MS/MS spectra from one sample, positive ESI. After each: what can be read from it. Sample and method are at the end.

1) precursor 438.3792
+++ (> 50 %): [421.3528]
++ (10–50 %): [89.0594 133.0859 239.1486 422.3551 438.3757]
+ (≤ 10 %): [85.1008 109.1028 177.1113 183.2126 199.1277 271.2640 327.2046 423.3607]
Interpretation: C23H52NO6+; most likely C23H48O6 as [M+NH4]+. No structure assigned. Likely class: Organooxygen compounds. (p = 0.95). Retention 7.3 min.
Possible structures for C23H48O6 [M+NH4]+ (probability): 2-[2-[2-[2-(2-tridecoxyethoxy)ethoxy]ethoxy]ethoxy]ethanol, CCCCCCCCCCCCCOCCOCCOCCOCCOCCO (37%) | CCCCCCCCCCC(C)COCCOCCOCCOCCOCCO (in silico) (3%) | other (60%)
Peak assignments: 438.3757: C23H52NO6+ precursor | 421.3528: C23H49O6+ (loss of NH3) | 239.1486: C10H23O6+

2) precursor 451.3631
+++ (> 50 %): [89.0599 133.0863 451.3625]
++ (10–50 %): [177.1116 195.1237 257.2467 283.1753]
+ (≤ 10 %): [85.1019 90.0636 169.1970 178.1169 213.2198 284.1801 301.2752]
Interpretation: C24H51O7+; most likely C24H50O7 as [M+H]+. No structure assigned. Likely class: Organooxygen compounds. (p = 0.98). Retention 7.0 min.
Possible structures for C24H50O7 [M+H]+ (probability): Hexaethylene glycol monododecyl ether, CCCCCCCCCCCCOCCOCCOCCOCCOCCOCCO (46%) | other (54%)
Peak assignments: 451.3625: C24H51O7+ precursor | 301.2752: C18H37O3+ | 283.1753: C12H27O7+ | 257.2467: C16H33O2+ | 213.2198: C14H29O+ | 195.1237: C8H19O5+ | 85.1019: C6H13+

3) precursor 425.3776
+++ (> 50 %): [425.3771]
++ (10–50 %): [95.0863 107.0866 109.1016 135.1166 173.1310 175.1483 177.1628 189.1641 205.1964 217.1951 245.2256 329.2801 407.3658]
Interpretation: Ion formula C30H49O+; adduct and structure open. (p = 0.99). Retention 8.6 min.
Peak assignments: 425.3771: C30H49O+ precursor | 407.3658: C30H47+ (loss of H2O) | 245.2256: C18H29+ | 217.1951: C16H25+ | 205.1964: C15H25+ | 189.1641: C14H21+ | 177.1628: C13H21+ | 175.1483: C13H19+ | 135.1166: C10H15+ | 109.1016: C8H13+ | 107.0866: C8H11+ | 95.0863: C7H11+

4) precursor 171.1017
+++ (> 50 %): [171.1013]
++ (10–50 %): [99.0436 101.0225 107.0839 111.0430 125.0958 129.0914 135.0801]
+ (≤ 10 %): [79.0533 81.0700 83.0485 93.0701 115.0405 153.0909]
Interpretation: C9H15O3+; most likely C9H14O3 as [M+H]+. No structure assigned. (p = 0.93). Retention 4.2 min.
Peak assignments: 171.1013: C9H15O3+ precursor | 153.0909: C9H13O2+ (loss of H2O) | 135.0801: C9H11O+ (loss of 2 H2O) | 129.0914: C7H13O2+ (loss of C2H2O) | 125.0958: C8H13O+ (loss of CH2O2) | 111.0430: C6H7O2+ (loss of C3H8O) | 101.0225: C4H5O3+ (loss of C5H10) | 99.0436: C5H7O2+ (loss of C4H8O) | 93.0701: C7H9+ (loss of C2H6O3) | 83.0485: C5H7O+ (loss of C4H8O2) | 81.0700: C6H9+ (loss of C3H6O3) | 79.0533: C6H7+ (loss of C3H8O3)

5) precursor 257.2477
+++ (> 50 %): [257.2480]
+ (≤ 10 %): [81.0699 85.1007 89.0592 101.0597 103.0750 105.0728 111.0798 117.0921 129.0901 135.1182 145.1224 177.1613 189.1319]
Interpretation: Ion formula C16H33O2+; adduct and structure open. (p = 1.00). Retention 7.9 min.
Possible structures for C16H32O2 [M+H]+ (probability): Methyl pentadecanoate, CCCCCCCCCCCCCCC(=O)OC (23%) | Tetradecyl acetate, CCCCCCCCCCCCCCOC(C)=O (4%) | other (73%)
Peak assignments: 257.2480: C16H33O2+ precursor | 145.1224: C8H17O2+ | 129.0901: C7H13O2+ | 117.0921: C6H13O2+ | 111.0798: C7H11O+ | 103.0750: C5H11O2+ | 101.0597: C5H9O2+ | 85.1007: C6H13+ | 81.0699: C6H9+

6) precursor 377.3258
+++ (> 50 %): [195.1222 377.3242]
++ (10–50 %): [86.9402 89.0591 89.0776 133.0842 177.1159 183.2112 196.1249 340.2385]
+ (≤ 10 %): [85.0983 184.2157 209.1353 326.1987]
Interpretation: Ion formula C21H45O5+; adduct and structure open. (p = 0.91). Retention 7.3 min.
Possible structures for C21H44O5 [M+H]+ (probability): 2-[2-[2-(2-tridecoxyethoxy)ethoxy]ethoxy]ethanol, CCCCCCCCCCCCCOCCOCCOCCOCCO (30%) | 1-[2-[2-[2-(2-pentoxyethoxy)ethoxy]ethoxy]ethoxy]octane, CCCCCCCCOCCOCCOCCOCCOCCCCC (7%) | 1-[2-[2-[2-(2-hexoxyethoxy)ethoxy]ethoxy]ethoxy]heptane, CCCCCCCOCCOCCOCCOCCOCCCCCC (6%) | 2-[2-[2-(2-tridecan-5-yloxyethoxy)ethoxy]ethoxy]ethanol, CCCCCCCCC(CCCC)OCCOCCOCCOCCO (6%) | 2-[2-[2-(2-tridecan-6-yloxyethoxy)ethoxy]ethoxy]ethanol, CCCCCCCC(CCCCC)OCCOCCOCCOCCO (5%) | other (46%)
Peak assignments: 377.3242: C21H45O5+ precursor | 195.1222: C8H19O5+ | 183.2112: C13H27+

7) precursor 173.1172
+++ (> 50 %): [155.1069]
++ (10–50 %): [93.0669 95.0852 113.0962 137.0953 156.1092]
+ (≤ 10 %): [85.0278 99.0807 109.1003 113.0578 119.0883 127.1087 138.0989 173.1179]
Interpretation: C9H17O3+; most likely C9H16O3 as [M+H]+. No structure assigned. (p = 0.93). Retention 3.9 min.
Possible structures for C9H16O3 [M+H]+ (probability): 4-oxononanoic acid, CCCCCC(=O)CCC(=O)O (20%) | 6-(2-hydroxybutyl)oxan-2-one, CCC(O)CC1CCCC(=O)O1 (6%) | other (74%)
Peak assignments: 173.1179: C9H17O3+ precursor | 155.1069: C9H15O2+ (loss of H2O) | 137.0953: C9H13O+ (loss of 2 H2O) | 113.0962: C7H13O+ (loss of C2H4O2) | 109.1003: C8H13+ (loss of CH2O2 + H2O) | 99.0807: C6H11O+ (loss of C3H6O2) | 95.0852: C7H11+ (loss of C2H6O3) | 85.0278: C4H5O2+ (loss of C5H12O)

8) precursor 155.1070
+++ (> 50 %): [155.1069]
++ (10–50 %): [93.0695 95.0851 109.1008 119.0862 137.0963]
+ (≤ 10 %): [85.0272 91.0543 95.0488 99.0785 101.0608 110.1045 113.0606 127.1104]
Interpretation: C9H15O2+; most likely C9H14O2 as [M+H]+. No structure assigned. (p = 0.90). Retention 3.8 min.
Possible structures for C9H14O2 [M+H]+ (probability): 5-pent-1-enyloxolan-2-one, CCCC=CC1CCC(=O)O1 (14%) | 5-(3-methylbut-1-enyl)oxolan-2-one, CC(C)C=CC1CCC(=O)O1 (4%) | other (82%)
Peak assignments: 155.1069: C9H15O2+ precursor | 137.0963: C9H13O+ (loss of H2O) | 127.1104: C8H15O+ (loss of CO) | 119.0862: C9H11+ (loss of 2 H2O) | 113.0606: C6H9O2+ (loss of C3H6) | 109.1008: C8H13+ (loss of CH2O2) | 101.0608: C5H9O2+ (loss of C4H6) | 95.0851: C7H11+ (loss of C2H4O2) | 95.0488: C6H7O+ (loss of C3H8O) | 93.0695: C7H9+ (loss of C2H6O2) | 91.0543: C7H7+ (loss of C2H8O2) | 85.0272: C4H5O2+ (loss of C5H10)

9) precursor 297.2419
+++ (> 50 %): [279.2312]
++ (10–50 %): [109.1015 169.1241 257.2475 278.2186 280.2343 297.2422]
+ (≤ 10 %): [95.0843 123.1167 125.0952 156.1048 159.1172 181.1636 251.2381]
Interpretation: Ion formula C18H33O3+; adduct and structure open. (p = 0.98). Retention 6.6 min.
Peak assignments: 297.2422: C18H33O3+ precursor | 279.2312: C18H31O2+ (loss of H2O) | 251.2381: C17H31O+ (loss of CH2O2) | 159.1172: C12H15+ | 125.0952: C8H13O+ | 123.1167: C9H15+ | 109.1015: C8H13+ | 95.0843: C7H11+

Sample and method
Source given for the study: environmental samples
Instrument: maXis
Setting: houses along an urbanization gradient, Amazon
Material: house surface swab
Title: Amazon urbanization - housing analysis
Keywords: urbanization, housing, Amazon, environment
